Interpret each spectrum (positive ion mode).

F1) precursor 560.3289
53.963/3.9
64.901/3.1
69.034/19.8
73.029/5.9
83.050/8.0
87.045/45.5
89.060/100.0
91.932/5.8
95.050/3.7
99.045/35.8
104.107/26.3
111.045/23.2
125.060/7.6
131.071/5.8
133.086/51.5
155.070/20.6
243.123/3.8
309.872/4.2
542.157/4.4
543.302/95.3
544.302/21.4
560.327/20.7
The ion is C24H50NO13+. RT = 97 s.
Fragment ions: 69.034 C4H5O+; 73.029 C3H5O2+; 83.050 C5H7O+; 87.045 C4H7O2+; 89.060 C4H9O2+; 99.045 C5H7O2+; 111.045 C6H7O2+; 125.060 C7H9O2+; 131.071 C6H11O3+; 133.086 C6H13O3+; 155.070 C8H11O3+; 543.302 C24H47O13+; 544.302 C23H46NO13+; 560.327 C24H50NO13+ precursor

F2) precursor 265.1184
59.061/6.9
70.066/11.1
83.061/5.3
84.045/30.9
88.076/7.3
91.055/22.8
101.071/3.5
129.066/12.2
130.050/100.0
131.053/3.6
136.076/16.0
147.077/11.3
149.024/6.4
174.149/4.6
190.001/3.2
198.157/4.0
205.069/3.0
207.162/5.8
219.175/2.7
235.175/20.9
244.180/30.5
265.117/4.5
The ion is C13H17N2O4+. Class: Carboxylic acids and derivatives. Possibly formed in the source. RT = 98 s.
Fragment ions: 59.061 C2H7N2+; 70.066 C4H8N+; 83.061 C4H7N2+; 84.045 C4H6NO+; 88.076 C4H10NO+; 91.055 C7H7+; 129.066 C5H9N2O2+; 130.050 C5H8NO3+; 136.076 C8H10NO+; 147.077 C5H11N2O3+; 149.024 C8H5O3+; 265.117 C13H17N2O4+ precursor

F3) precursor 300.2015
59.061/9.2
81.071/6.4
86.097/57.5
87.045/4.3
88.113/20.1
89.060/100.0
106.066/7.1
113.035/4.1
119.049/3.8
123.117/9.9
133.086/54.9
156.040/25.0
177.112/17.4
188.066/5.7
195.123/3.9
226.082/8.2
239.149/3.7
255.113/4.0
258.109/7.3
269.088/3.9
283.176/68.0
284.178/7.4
The ion is C12H30NO7+. Class: Organooxygen compounds. RT = 101 s.
Fragment ions: 81.071 C6H9+; 87.045 C4H7O2+; 89.060 C4H9O2+; 123.117 C9H15+; 133.086 C6H13O3+; 283.176 C12H27O7+

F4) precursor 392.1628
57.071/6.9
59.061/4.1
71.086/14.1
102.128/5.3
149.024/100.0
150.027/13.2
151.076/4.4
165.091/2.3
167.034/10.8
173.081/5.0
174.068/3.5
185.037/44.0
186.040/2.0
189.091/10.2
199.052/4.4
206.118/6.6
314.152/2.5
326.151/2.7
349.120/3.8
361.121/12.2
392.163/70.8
The ion is C21H27ClNO4+. Class: Isoquinolines and derivatives. RT = 103 s.
Fragment ions: 57.071 C4H9+; 71.086 C5H11+; 102.128 C6H16N+; 149.024 C8H5O3+; 151.076 C9H11O2+; 167.034 C8H7O4+; 173.081 C8H13O4+; 185.037 C9H10ClO2+; 189.091 C12H13O2+; 199.052 C10H12ClO2+; 206.118 C12H16NO2+; 361.121 C20H22ClO4+; 392.163 C21H27ClNO4+ precursor

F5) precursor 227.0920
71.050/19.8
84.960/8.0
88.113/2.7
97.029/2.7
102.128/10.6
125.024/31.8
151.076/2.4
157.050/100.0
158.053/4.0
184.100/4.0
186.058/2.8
C11H15O5+; most likely C11H14O5 as [M+H]+. No structure assigned. RT = 104 s.
Fragment ions: 71.050 C4H7O+; 125.024 C6H5O3+; 157.050 C7H9O4+

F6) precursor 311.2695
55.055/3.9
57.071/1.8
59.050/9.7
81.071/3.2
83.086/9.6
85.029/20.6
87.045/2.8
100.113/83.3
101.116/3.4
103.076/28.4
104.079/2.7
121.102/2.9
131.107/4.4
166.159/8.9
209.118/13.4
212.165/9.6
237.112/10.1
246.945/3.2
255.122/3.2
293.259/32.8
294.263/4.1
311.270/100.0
Best ion formula, uncertain: C18H35N2O2+. RT = 116 s.
Fragment ions: 55.055 C4H7+; 59.050 C3H7O+; 83.086 C6H11+; 85.029 C4H5O2+; 100.113 C6H14N+; 103.076 C5H11O2+; 131.107 C7H15O2+; 166.159 C11H20N+; 212.165 C12H22NO2+; 293.259 C18H33N2O+; 311.270 C18H35N2O2+ precursor

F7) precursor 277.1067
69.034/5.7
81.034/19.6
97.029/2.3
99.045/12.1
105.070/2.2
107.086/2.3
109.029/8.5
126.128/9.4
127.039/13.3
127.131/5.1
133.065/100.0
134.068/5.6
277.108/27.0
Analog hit: a known compound | CCc1ccc(C(=O)Oc2coc(CO)cc2=O)cc1 | [M+H]+ | delta +2.0157 | +H2. Likely C15H16O5, observed as [M+H]+. Treat the relationship as a lead only. RT = 127 s.
Fragment ions: 69.034 C4H5O+; 97.029 C5H5O2+; 99.045 C5H7O2+; 105.070 C8H9+; 107.086 C8H11+; 127.039 C6H7O3+; 133.065 C9H9O+; 277.108 C15H17O5+ precursor

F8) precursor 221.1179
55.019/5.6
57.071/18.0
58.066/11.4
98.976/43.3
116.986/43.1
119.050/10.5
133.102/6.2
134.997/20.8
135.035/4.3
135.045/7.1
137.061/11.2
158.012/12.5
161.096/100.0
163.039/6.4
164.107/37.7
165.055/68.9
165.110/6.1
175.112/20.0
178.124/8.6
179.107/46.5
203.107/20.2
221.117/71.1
The ion is C13H17O3+. RT = 156 s.
Fragment ions: 55.019 C3H3O+; 57.071 C4H9+; 119.050 C8H7O+; 133.102 C10H13+; 135.045 C8H7O2+; 137.061 C8H9O2+; 161.096 C11H13O+; 163.039 C9H7O3+; 165.055 C9H9O3+; 175.112 C12H15O+; 179.107 C11H15O2+; 203.107 C13H15O2+; 221.117 C13H17O3+ precursor

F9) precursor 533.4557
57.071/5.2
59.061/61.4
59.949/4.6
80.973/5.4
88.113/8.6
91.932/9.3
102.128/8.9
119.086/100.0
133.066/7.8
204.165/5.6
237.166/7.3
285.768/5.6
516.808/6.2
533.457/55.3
C32H62NaO4+; most likely C32H62O4 as [M+Na]+. No structure assigned. This ion alone may not settle the call. RT = 207 s.
Fragment ions: 57.071 C4H9+; 119.086 C9H11+; 133.066 C9H9O+; 533.457 C32H62NaO4+ precursor

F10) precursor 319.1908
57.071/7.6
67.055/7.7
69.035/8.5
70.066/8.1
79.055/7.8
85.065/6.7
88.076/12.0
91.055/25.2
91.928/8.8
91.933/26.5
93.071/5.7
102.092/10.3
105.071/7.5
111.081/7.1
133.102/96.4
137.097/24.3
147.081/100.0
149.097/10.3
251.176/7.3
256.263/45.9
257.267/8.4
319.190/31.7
The ion is C19H27O4+. This ion alone may not settle the call. RT = 229 s.
Fragment ions: 57.071 C4H9+; 67.055 C5H7+; 69.035 C4H5O+; 79.055 C6H7+; 85.065 C5H9O+; 91.055 C7H7+; 93.071 C7H9+; 105.071 C8H9+; 111.081 C7H11O+; 133.102 C10H13+; 137.097 C9H13O+; 147.081 C10H11O+; 149.097 C10H13O+; 319.190 C19H27O4+ precursor

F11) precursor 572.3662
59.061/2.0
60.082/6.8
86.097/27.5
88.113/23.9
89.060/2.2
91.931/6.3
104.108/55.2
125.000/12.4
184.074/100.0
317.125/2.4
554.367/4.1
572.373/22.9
Level 3: C30H54NO7P | [M+H]+ | LPC 22:4 or isomer. RT = 239 s.
Fragment ions: 60.082 C3H10N+; 86.097 C5H12N+; 104.108 C5H14NO+; 125.000 C2H6O4P+; 184.074 C5H15NO4P+; 554.367 C30H53NO6P+; 572.373 C30H55NO7P+ precursor

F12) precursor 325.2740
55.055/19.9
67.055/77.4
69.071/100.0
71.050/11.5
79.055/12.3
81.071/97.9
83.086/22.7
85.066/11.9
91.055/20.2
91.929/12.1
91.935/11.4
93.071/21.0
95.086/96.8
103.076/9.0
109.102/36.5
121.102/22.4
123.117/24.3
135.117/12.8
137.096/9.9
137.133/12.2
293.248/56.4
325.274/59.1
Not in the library, but it fragments like FA 18:2 offset by +44.0262 = +C2H4O. Ion C20H37O3+, neutral C20H36O3. The link is tentative. RT = 267 s.
Fragment ions: 55.055 C4H7+; 67.055 C5H7+; 69.071 C5H9+; 71.050 C4H7O+; 79.055 C6H7+; 81.071 C6H9+; 83.086 C6H11+; 85.066 C5H9O+; 91.055 C7H7+; 93.071 C7H9+; 95.086 C7H11+; 103.076 C5H11O2+; 109.102 C8H13+; 121.102 C9H13+; 123.117 C9H15+; 135.117 C10H15+; 137.096 C9H13O+; 137.133 C10H17+; 325.274 C20H37O3+ precursor

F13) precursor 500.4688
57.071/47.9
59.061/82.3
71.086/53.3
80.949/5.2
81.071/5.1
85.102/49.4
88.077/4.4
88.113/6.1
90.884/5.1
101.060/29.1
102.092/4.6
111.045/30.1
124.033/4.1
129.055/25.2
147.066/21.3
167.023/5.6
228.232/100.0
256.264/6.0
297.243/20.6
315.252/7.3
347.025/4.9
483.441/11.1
The ion is C30H62NO4+. RT = 289 s.
Fragment ions: 57.071 C4H9+; 71.086 C5H11+; 81.071 C6H9+; 85.102 C6H13+; 101.060 C5H9O2+; 111.045 C6H7O2+; 129.055 C6H9O3+; 147.066 C6H11O4+; 228.232 C14H30NO+; 256.264 C16H34NO+; 315.252 C18H35O4+; 483.441 C30H59O4+

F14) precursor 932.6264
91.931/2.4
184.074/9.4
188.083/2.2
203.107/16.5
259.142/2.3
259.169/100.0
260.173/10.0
No annotation. RT = 460 s

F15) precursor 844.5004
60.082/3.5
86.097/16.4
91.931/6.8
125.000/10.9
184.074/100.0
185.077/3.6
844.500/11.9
Unassigned. RT = 557 s

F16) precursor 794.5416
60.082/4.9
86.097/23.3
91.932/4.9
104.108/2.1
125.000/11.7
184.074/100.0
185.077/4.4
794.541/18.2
Not annotated. RT = 639 s

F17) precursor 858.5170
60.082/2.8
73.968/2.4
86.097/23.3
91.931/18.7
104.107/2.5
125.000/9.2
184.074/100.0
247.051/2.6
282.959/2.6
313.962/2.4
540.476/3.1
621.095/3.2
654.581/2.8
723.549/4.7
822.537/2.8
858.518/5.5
Unassigned. RT = 662 s

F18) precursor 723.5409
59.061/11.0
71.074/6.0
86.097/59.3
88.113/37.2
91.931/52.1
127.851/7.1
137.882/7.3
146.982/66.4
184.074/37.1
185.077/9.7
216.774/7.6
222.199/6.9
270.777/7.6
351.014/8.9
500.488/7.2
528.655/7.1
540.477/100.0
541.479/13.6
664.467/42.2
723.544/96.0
C39H77N2NaO6P+; most likely C39H77N2O6P as [M+Na]+. No structure assigned. RT = 681 s.
Fragment ions: 59.061 C2H7N2+; 86.097 C5H12N+; 88.113 C5H14N+; 500.488 C34H62NO+; 664.467 C36H68NNaO6P+; 723.544 C39H77N2NaO6P+ precursor

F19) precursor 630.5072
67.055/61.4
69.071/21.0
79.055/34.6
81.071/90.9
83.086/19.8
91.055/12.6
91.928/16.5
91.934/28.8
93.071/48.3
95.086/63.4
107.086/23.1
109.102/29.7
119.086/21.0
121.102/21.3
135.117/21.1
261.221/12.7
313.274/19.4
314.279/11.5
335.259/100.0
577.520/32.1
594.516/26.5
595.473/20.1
The ion is C39H68NO5+. Class: Glycerolipids. RT = 739 s.
Fragment ions: 67.055 C5H7+; 69.071 C5H9+; 79.055 C6H7+; 81.071 C6H9+; 83.086 C6H11+; 91.055 C7H7+; 93.071 C7H9+; 95.086 C7H11+; 107.086 C8H11+; 109.102 C8H13+; 119.086 C9H11+; 121.102 C9H13+; 135.117 C10H15+; 261.221 C18H29O+; 313.274 C19H37O3+; 335.259 C21H35O3+; 595.473 C39H63O4+

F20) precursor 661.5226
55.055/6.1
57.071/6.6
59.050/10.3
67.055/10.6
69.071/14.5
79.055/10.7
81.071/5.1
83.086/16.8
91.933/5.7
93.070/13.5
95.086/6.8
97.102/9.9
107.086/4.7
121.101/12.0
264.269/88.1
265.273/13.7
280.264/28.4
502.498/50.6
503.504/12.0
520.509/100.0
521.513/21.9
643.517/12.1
Tentative: PE-Cer 34:1;O2 (C36H73N2O6P, [M+H]+). RT = 745 s.
Fragment ions: 93.070 C7H9+; 95.086 C7H11+; 97.102 C7H13+; 107.086 C8H11+; 121.101 C9H13+; 264.269 C18H34N+; 280.264 C18H34NO+; 502.498 C34H64NO+; 520.509 C34H66NO2+

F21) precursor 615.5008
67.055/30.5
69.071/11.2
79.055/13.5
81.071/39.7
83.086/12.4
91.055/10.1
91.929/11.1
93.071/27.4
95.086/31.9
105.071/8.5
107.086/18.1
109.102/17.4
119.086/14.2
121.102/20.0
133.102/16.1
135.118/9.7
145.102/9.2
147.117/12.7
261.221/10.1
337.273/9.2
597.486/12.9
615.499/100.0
The ion is C39H67O5+. RT = 767 s.
Fragment ions: 67.055 C5H7+; 69.071 C5H9+; 79.055 C6H7+; 81.071 C6H9+; 83.086 C6H11+; 91.055 C7H7+; 93.071 C7H9+; 95.086 C7H11+; 105.071 C8H9+; 107.086 C8H11+; 109.102 C8H13+; 119.086 C9H11+; 121.102 C9H13+; 133.102 C10H13+; 135.118 C10H15+; 145.102 C11H13+; 147.117 C11H15+; 261.221 C18H29O+; 337.273 C21H37O3+; 597.486 C39H65O4+; 615.499 C39H67O5+ precursor

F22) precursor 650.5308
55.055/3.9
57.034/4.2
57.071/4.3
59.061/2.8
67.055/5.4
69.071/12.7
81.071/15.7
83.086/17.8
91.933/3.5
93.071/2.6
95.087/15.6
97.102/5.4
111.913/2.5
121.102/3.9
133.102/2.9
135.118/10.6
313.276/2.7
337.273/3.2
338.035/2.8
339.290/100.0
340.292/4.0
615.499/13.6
The ion is C37H73NNaO6+. This ion alone may not settle the call. RT = 770 s.
Fragment ions: 57.034 C3H5O+; 57.071 C4H9+; 67.055 C5H7+; 69.071 C5H9+; 81.071 C6H9+; 83.086 C6H11+; 95.087 C7H11+; 97.102 C7H13+; 135.118 C10H15+

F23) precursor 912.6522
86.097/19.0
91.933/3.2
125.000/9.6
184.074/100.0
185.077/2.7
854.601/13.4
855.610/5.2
Level 3: PC 46:9 | C54H90NO8P | [M+H]+. Sum composition; the individual chains are not resolved. RT = 773 s.
Fragment ions: 86.097 C5H12N+; 125.000 C2H6O4P+; 184.074 C5H15NO4P+

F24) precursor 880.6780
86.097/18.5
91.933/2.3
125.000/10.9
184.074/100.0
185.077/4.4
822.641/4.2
The ion is C51H95NO8P+. RT = 807 s.
Fragment ions: 86.097 C5H12N+; 125.000 C2H6O4P+; 184.074 C5H15NO4P+; 822.641 C48H89NO7P+

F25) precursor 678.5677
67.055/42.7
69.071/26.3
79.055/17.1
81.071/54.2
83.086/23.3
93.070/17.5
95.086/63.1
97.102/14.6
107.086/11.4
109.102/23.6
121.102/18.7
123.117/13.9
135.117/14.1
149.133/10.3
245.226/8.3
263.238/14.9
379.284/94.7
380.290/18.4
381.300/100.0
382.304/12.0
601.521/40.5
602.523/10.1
Best ion formula, uncertain: C41H76NO6+. RT = 836 s.
Fragment ions: 67.055 C5H7+; 69.071 C5H9+; 79.055 C6H7+; 81.071 C6H9+; 83.086 C6H11+; 93.070 C7H9+; 95.086 C7H11+; 97.102 C7H13+; 107.086 C8H11+; 109.102 C8H13+; 121.102 C9H13+; 123.117 C9H15+; 135.117 C10H15+; 149.133 C11H17+; 245.226 C18H29+; 263.238 C18H31O+; 379.284 C23H39O4+; 381.300 C23H41O4+; 601.521 C39H69O4+

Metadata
Source: Homo sapiens
MS platform: Q-Exactive
Preparation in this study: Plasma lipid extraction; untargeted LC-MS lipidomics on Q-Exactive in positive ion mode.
Method: positive mode LC-MS, Q-Exactive
Clinical group: early-stage lung cancer
Material: plasma
Data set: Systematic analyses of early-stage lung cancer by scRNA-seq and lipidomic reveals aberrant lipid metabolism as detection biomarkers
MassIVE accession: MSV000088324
